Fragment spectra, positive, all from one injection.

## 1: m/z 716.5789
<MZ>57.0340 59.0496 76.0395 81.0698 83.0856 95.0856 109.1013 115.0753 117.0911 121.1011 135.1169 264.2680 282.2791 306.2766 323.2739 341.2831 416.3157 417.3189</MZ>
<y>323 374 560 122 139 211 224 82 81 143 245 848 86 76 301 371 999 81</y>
<ann>"C3H5O+" "C3H7O+" "C2H6NO2+" "C6H9+" "C6H11+" "C7H11+" "C8H13+" "C6H11O2+" "C6H13O2+" "C9H13+" "C10H15+" "C18H34N+" "C18H36NO+" "" "C24H35+" "C24H37O+" "C26H42NO3+" ""</ann>
Interpretation: Composition C44H78NO6+; not identified further. Class: Steroids and steroid derivatives. Estimated probability 0.93. RT 6.7 min.

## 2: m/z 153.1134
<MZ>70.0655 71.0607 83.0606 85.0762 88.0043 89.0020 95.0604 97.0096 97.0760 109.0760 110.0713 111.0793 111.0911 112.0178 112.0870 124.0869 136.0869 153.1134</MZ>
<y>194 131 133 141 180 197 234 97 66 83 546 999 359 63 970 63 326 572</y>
<ann>"C4H8N+ (C3H5N3 lost)" "C3H7N2+ (C4H6N2 lost)" "C4H7N2+ (C3H6N2 lost)" "C4H9N2+ (C3H4N2 lost)" "" "" "C5H7N2+ (C2H6N2 lost)" "" "C5H9N2+ (C2H4N2 lost)" "C6H9N2+ (CH4N2 lost)" "C5H8N3+ (C2H5N lost)" "" "C6H11N2+ (CH2N2 lost)" "" "C5H10N3+ (C2H3N lost)" "C6H10N3+ (CH3N lost)" "C7H10N3+ (NH3 lost)" "C7H13N4+ (precursor)"</ann>
Interpretation: Composition C7H13N4+; not identified further. Estimated probability 1.00. RT 6.1 min.

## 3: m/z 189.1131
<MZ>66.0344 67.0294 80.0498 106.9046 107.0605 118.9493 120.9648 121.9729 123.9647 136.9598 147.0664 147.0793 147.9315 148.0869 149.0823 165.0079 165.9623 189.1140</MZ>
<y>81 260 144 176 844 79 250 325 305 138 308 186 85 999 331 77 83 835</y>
<ann>"C4H4N+ (C6H9N3 lost)" "C3H3N2+ (C7H10N2 lost)" "C5H6N+ (C5H7N3 lost)" "" "C6H7N2+ (C4H6N2 lost)" "" "" "" "" "" "C7H7N4+ (C3H6 lost)" "C8H9N3+•" "" "C8H10N3+ (C2H3N lost)" "C7H9N4+ (C3H4 lost)" "" "" "C10H13N4+ (precursor)"</ann>
Interpretation: Composition C10H13N4+; not identified further. Estimated probability 0.97. RT 6.3 min.

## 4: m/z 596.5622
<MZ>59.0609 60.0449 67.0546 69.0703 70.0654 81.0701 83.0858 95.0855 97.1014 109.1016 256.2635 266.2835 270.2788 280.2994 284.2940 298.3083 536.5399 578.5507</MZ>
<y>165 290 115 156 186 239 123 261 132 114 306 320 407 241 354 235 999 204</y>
<ann>"" "C2H6NO+" "C5H7+" "C5H9+" "C4H8N+" "C6H9+" "C6H11+" "C7H11+" "C7H13+" "C8H13+" "C16H34NO+" "C18H36N+" "C17H36NO+" "C19H38N+" "C18H38NO+" "" "C35H70NO2+ (C2H4O2 lost)" "C37H72NO3+ (H2O lost)"</ann>
Interpretation: Ion C37H74NO4+, likely [M+H]+ of C37H73NO4; structure open. Estimated probability 0.94. RT 7.1 min.

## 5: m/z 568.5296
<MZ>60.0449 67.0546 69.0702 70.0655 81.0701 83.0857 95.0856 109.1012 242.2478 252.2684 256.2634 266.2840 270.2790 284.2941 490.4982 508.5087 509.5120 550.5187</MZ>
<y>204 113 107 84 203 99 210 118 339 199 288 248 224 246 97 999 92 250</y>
<ann>"C2H6NO+" "C5H7+" "C5H9+" "C4H8N+" "C6H9+" "C6H11+" "C7H11+" "C8H13+" "C15H32NO+" "C17H34N+" "C16H34NO+" "C18H36N+" "C17H36NO+" "C18H38NO+" "C33H64NO+ (C2H6O3 lost)" "C33H66NO2+ (C2H4O2 lost)" "" "C35H68NO3+ (H2O lost)"</ann>
Interpretation: Ion C35H70NO4+, likely [M+H]+ of C35H69NO4; structure open. Class: Carboxylic acids and derivatives. Estimated probability 0.82. RT 5.8 min.

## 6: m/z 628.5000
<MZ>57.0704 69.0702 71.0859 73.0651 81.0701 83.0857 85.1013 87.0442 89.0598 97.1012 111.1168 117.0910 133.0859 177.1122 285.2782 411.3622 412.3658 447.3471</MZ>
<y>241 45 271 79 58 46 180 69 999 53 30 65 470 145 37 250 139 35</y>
<ann>"C4H9+" "C5H9+" "C5H11+" "C4H9O+" "" "C6H11+" "C6H13+" "C4H7O2+" "C4H9O2+" "C7H13+" "C8H15+" "C6H13O2+" "C6H13O3+" "C8H17O4+" "C18H37O2+" "" "" ""</ann>
Interpretation: Level 3: related to the [M+NH4]+ ion of Polidocanol, CCCCCCCCCCCCOCCOCCOCCOCCOCCOCCOCCOCCOCCO, with +C2H4 (+28.0313 Da). Ion C32H70NO10+, neutral C32H66O10. Likely change: C2H4 more (chain two carbons longer, or two methyls). The link is tentative. RT 5.7 min.

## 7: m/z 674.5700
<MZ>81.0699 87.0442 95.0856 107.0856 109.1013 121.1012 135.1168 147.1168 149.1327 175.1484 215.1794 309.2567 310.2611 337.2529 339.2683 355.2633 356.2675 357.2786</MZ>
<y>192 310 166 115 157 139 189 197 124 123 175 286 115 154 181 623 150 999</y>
<ann>"C6H9+" "C4H7O2+" "C7H11+" "C8H11+" "C8H13+" "C9H13+" "C10H15+" "C11H15+" "C11H17+" "C13H19+" "C16H23+" "C23H33+" "" "C24H33O+" "C24H35O+" "C24H35O2+" "" "C24H37O2+"</ann>
Interpretation: Ion formula probably C42H76NO5+. Estimated probability 0.73. RT 6.2 min.
Candidates for C42H72O5 [M+NH4]+, with the chance of each: CCCCCCCCCCCCCCCCCC(=O)OC1CCC2(C)C(CCC3C2CC(=O)C2(C)C(C(C)CCC(=O)O)CCC32)C1 (in silico): 0.19; other: 0.81

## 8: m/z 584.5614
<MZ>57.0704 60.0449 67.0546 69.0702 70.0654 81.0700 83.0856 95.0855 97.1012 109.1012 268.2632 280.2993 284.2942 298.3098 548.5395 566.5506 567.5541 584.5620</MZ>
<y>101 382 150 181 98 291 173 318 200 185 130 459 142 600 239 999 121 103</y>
<ann>"C4H9+" "C2H6NO+" "C5H7+" "C5H9+" "C4H8N+" "C6H9+" "C6H11+" "C7H11+" "C7H13+" "C8H13+" "C17H34NO+" "C19H38N+" "C18H38NO+" "C19H40NO+" "C36H70NO2+ (2 H2O lost)" "C36H72NO3+ (H2O lost)" "" "C36H74NO4+ (precursor)"</ann>
Interpretation: Ion C36H74NO4+, likely [M+H]+ of C36H73NO4; structure open. Class: Sphingolipids. Estimated probability 0.98. RT 6.0 min.

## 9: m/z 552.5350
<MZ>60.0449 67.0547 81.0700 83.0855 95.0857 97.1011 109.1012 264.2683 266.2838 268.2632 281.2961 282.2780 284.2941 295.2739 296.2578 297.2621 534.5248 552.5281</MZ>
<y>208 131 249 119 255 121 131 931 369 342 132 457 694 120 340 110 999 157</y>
<ann>"C2H6NO+" "C5H7+" "C6H9+" "C6H11+" "C7H11+" "C7H13+" "C8H13+" "C18H34N+" "C18H36N+" "C17H34NO+" "" "C18H36NO+" "C18H38NO+" "" "C18H34NO2+" "" "C35H68NO2+ (H2O lost)" ""</ann>
Interpretation: Fragments are those of a ceramide. Mass fits Cer 18:1;O2/17:0, C35H69NO3, as [M+H]+. RT 6.4 min.

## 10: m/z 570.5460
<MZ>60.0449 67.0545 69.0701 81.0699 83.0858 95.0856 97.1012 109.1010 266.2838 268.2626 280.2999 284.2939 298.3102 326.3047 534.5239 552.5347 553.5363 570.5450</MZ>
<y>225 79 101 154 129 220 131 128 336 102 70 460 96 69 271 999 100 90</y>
<ann>"C2H6NO+" "C5H7+" "C5H9+" "C6H9+" "C6H11+" "C7H11+" "C7H13+" "C8H13+" "C18H36N+" "C17H34NO+" "C19H38N+" "C18H38NO+" "C19H40NO+" "C20H40NO2+" "C35H68NO2+ (2 H2O lost)" "C35H70NO3+ (H2O lost)" "" "C35H72NO4+ (precursor)"</ann>
Interpretation: Ion C35H72NO4+, likely [M+H]+ of C35H71NO4; structure open. Estimated probability 0.96. RT 7.6 min.

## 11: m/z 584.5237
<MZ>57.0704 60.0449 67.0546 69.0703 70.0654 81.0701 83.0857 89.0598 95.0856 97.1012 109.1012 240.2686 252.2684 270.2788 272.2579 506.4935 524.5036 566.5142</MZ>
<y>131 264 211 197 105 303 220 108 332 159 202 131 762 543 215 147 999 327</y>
<ann>"C4H9+" "C2H6NO+" "C5H7+" "C5H9+" "C4H8N+" "C6H9+" "C6H11+" "" "C7H11+" "C7H13+" "C8H13+" "C16H34N+" "C17H34N+" "C17H36NO+" "C16H34NO2+" "C33H64NO2+ (C2H6O3 lost)" "C33H66NO3+ (C2H4O2 lost)" "C35H68NO4+ (H2O lost)"</ann>
Interpretation: Composition C35H70NO5+; not identified further. Estimated probability 0.99. RT 5.6 min.

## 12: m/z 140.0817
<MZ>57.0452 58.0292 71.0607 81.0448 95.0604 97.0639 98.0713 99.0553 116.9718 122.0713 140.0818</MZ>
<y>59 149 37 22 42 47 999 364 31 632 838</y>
<ann>"C2H5N2+ (C4H5NO lost)" "C2H4NO+ (C4H6N2 lost)" "" "" "C5H7N2+ (CH3NO lost)" "" "C4H8N3+ (C2H2O lost)" "C4H7N2O+ (C2H3N lost)" "" "C6H8N3+ (H2O lost)" "C6H10N3O+ (precursor)"</ann>
Interpretation: Composition C6H10N3O+; not identified further. Class: Organonitrogen compounds. Estimated probability 1.00. RT 5.9 min.

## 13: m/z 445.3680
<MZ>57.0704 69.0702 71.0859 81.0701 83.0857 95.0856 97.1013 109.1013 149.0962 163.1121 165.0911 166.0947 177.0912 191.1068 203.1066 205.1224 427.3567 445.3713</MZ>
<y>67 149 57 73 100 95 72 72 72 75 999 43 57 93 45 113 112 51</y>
<ann>"C4H9+" "C5H9+" "C5H11+" "C6H9+" "C6H11+" "C7H11+" "C7H13+" "C8H13+" "C10H13O+" "C11H15O+" "C10H13O2+" "" "C11H13O2+" "C12H15O2+" "C13H15O2+" "C13H17O2+" "C29H47O2+ (H2O lost)" "C29H49O3+ (precursor)"</ann>
Interpretation: Ion C29H49O3+, likely [M+H]+ of C29H48O3; structure open. Class: Prenol lipids. Estimated probability 0.70. RT 5.8 min.
Candidates for C29H48O3 [M+H]+, with the chance of each: Cc1c(C)c2c(c(C)c1O)CC(=O)C(C)(CCCC(C)CCCC(C)CCCC(C)C)O2: 0.09; Cc1c(C)c2c(c(C)c1O)CCC(C)(CCCC(C)CCCC(C)CCCC1(C)CO1)O2 (in silico): 0.07; Cc1c(C)c2c(c(C)c1O)CCC(C)(CCCC(C)CCCC(C)CCC1OC1(C)C)O2 (in silico): 0.03; other: 0.81

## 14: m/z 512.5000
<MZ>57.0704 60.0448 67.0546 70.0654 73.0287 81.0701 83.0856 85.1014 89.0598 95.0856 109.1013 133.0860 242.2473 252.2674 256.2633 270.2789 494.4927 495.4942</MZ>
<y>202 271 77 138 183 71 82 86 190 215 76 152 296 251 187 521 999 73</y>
<ann>"C4H9+" "C2H6NO+" "C5H7+" "C4H8N+" "C3H5O2+" "C6H9+" "C6H11+" "C6H13+" "" "C7H11+" "C8H13+" "" "C15H32NO+" "C17H34N+" "C16H34NO+" "C17H36NO+" "C32H64NO2+ (H2O lost)" ""</ann>
Interpretation: Ion C32H66NO3+, likely [M+H]+ of C32H65NO3; structure open. Class: Sphingolipids. Estimated probability 0.94. RT 7.2 min.

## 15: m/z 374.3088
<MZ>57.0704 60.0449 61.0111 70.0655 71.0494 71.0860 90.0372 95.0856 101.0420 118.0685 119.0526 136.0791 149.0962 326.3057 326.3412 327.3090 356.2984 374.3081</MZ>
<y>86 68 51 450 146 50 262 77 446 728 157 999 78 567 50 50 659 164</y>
<ann>"C4H9+" "C2H6NO+" "C2H5S+" "C4H8N+" "C4H7O+" "C5H11+" "C3H8NS+" "C7H11+" "C5H9S+" "C5H12NS+" "C5H11OS+" "C5H14NOS+" "C10H13O+" "C20H40NO2+ (CH4S lost)" "C21H44NO+ (OS lost)" "" "C21H42NOS+ (H2O lost)" "C21H44NO2S+ (precursor)"</ann>
Interpretation: Best formula C21H43NO2S as [M+H]+; not identified further. RT 5.7 min.

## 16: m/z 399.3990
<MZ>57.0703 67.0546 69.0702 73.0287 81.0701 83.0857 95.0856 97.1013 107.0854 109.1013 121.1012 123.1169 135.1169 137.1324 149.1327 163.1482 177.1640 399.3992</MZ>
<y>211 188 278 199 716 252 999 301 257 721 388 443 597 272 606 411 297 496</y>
<ann>"C4H9+" "C5H7+" "C5H9+" "" "C6H9+" "C6H11+" "C7H11+" "C7H13+" "C8H11+" "C8H13+" "C9H13+" "C9H15+" "C10H15+" "C10H17+" "C11H17+" "C12H19+" "C13H21+" "C29H51+ (precursor)"</ann>
Interpretation: Composition C29H51+; not identified further. Class: Steroids and steroid derivatives. Estimated probability 0.92. RT 6.7 min.

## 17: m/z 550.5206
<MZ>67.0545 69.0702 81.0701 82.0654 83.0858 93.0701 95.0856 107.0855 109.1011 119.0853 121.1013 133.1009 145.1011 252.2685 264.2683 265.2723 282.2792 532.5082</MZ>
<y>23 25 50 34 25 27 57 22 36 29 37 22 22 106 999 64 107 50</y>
<ann>"" "" "C6H9+" "" "" "" "C7H11+" "" "" "" "" "" "" "C17H34N+" "C18H34N+" "" "C18H36NO+" "C35H66NO2+ (H2O lost)"</ann>
Interpretation: [M+H]+ of Cer 18:1;O2/17:1, C35H67NO3 (rule-based lipid annotation). RT 6.0 min.

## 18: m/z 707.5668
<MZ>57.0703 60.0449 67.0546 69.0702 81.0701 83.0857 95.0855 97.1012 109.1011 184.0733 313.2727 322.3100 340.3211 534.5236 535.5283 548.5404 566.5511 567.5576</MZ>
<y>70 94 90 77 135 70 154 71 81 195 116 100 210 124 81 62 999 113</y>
<ann>"C4H9+" "C2H6NO+" "C5H7+" "C5H9+" "C6H9+" "C6H11+" "C7H11+" "C7H13+" "C8H13+" "C5H15NO4P+" "C19H37O3+" "C21H40NO+" "C21H42NO2+" "C35H68NO2+ (C3H12NO5P lost)" "" "C36H70NO2+ (C2H10NO5P lost)" "C36H72NO3+ (C2H8NO4P lost)" ""</ann>
Interpretation: Composition C38H80N2O7P+; not identified further. Class: Organic phosphoric acids and derivatives. Estimated probability 0.99. RT 7.7 min.

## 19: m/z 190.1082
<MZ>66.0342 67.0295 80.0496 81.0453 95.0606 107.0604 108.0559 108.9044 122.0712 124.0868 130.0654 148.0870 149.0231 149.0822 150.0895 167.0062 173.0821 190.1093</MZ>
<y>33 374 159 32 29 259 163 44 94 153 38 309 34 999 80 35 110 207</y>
<ann>"" "C3H3N2+ (C6H9N3 lost)" "C5H6N+ (C4H6N4 lost)" "" "" "C6H7N2+ (C3H5N3 lost)" "C5H6N3+ (C4H6N2 lost)" "" "C6H8N3+ (C3H4N2 lost)" "C6H10N3+ (C3H2N2 lost)" "" "C8H10N3+ (CH2N2 lost)" "" "C7H9N4+ (C2H3N lost)" "" "" "C9H9N4+ (NH3 lost)" "C9H12N5+ (precursor)"</ann>
Interpretation: Composition C9H12N5+; not identified further. Estimated probability 0.99. RT 6.3 min.

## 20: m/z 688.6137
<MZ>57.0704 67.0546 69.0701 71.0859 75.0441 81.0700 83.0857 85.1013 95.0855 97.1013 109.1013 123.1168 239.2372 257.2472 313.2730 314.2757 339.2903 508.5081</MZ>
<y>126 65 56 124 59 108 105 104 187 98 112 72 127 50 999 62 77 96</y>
<ann>"C4H9+" "C5H7+" "C5H9+" "C5H11+" "C3H7O2+" "C6H9+" "C6H11+" "C6H13+" "C7H11+" "C7H13+" "C8H13+" "C9H15+" "C16H31O+" "C16H33O2+" "C19H37O3+" "" "C21H39O3+" "C33H66NO2+ (C7H16O5 lost)"</ann>
Interpretation: Ion C40H82NO7+, likely [M+NH4]+ of C40H78O7; structure open. Class: Glycerolipids. Estimated probability 0.90. RT 6.6 min.
Candidates for C40H78O7 [M+NH4]+, with the chance of each: CCCCCCCCCCCCCCCCCC(=O)OCC(O)COCC(O)COC(=O)CCCCCCCCCCCCCCC (in silico): 0.06; CCCCCCCCCCCCCCCCCC(=O)OCC(COC(=O)CCCCCCCCCCCCCCC)OCC(O)CO: 0.04; CCCCCCCCCCCCCCCCCC(=O)OCC(CO)OC(CO)COC(=O)CCCCCCCCCCCCCCC: 0.04; other: 0.86

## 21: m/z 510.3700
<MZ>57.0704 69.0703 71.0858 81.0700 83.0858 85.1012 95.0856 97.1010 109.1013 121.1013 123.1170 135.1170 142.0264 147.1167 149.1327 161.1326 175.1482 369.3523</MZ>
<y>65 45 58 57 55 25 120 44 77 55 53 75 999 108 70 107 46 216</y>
<ann>"" "C5H9+" "C5H11+ (piece *CCC(C)C)" "C6H9+" "C6H11+" "" "C7H11+" "C7H13+" "C8H13+" "C9H13+" "C9H15+" "C10H15+" "C2H9NO4P+" "C11H15+" "C11H17+" "C12H17+" "C13H19+" "C27H45+ (piece *C1CCC2(C)C(=CCC3C2CCC2(C)C(C(C)CCCC(C)C)CCC32)C1)"</ann>
Interpretation: Level 2: C29H52NO4P | [M+H]+ | CC(C)CCCC(C)C1CCC2C3CC=C4CC(OP(=O)(O)OCCN)CCC4(C)C3CCC12C. RT 7.7 min.

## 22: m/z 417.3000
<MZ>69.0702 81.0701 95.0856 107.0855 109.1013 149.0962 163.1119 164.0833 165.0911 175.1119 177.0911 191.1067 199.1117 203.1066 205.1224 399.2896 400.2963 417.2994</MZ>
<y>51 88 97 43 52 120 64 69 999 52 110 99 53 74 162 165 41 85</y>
<ann>"C5H9+" "C6H9+" "C7H11+" "C8H11+" "C8H13+" "C10H13O+" "C11H15O+" "" "C10H13O2+" "C12H15O+" "C11H13O2+" "C12H15O2+" "C14H15O+" "C13H15O2+" "C13H17O2+" "C26H39O3+ (H2O lost)" "" "C26H41O4+ (precursor)"</ann>
Interpretation: Composition C26H41O4+; not identified further. Class: Prenol lipids. Estimated probability 1.00. RT 5.6 min.

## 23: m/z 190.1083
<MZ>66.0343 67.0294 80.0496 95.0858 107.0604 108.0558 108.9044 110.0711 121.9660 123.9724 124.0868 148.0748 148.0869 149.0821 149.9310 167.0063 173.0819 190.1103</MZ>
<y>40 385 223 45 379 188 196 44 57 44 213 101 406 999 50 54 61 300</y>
<ann>"C4H4N+ (C5H8N4 lost)" "C3H3N2+ (C6H9N3 lost)" "C5H6N+ (C4H6N4 lost)" "" "C6H7N2+ (C3H5N3 lost)" "C5H6N3+ (C4H6N2 lost)" "" "C5H8N3+ (C4H4N2 lost)" "" "" "C6H10N3+ (C3H2N2 lost)" "C7H8N4+•" "C8H10N3+ (CH2N2 lost)" "C7H9N4+ (C2H3N lost)" "" "" "C9H9N4+ (NH3 lost)" "C9H12N5+ (precursor)"</ann>
Interpretation: Composition C9H12N5+; not identified further. Estimated probability 0.99. RT 6.7 min.

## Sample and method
Species: Homo sapiens
MS platform: Q Exactive
Run details: method: C18 positive ESI, Q Exactive; clinical group: healthy; extract: ethanol-water (9:1); material: feces
Project: Amerindians UrbanizationGradient
Keywords: feces, urine, skin, urban
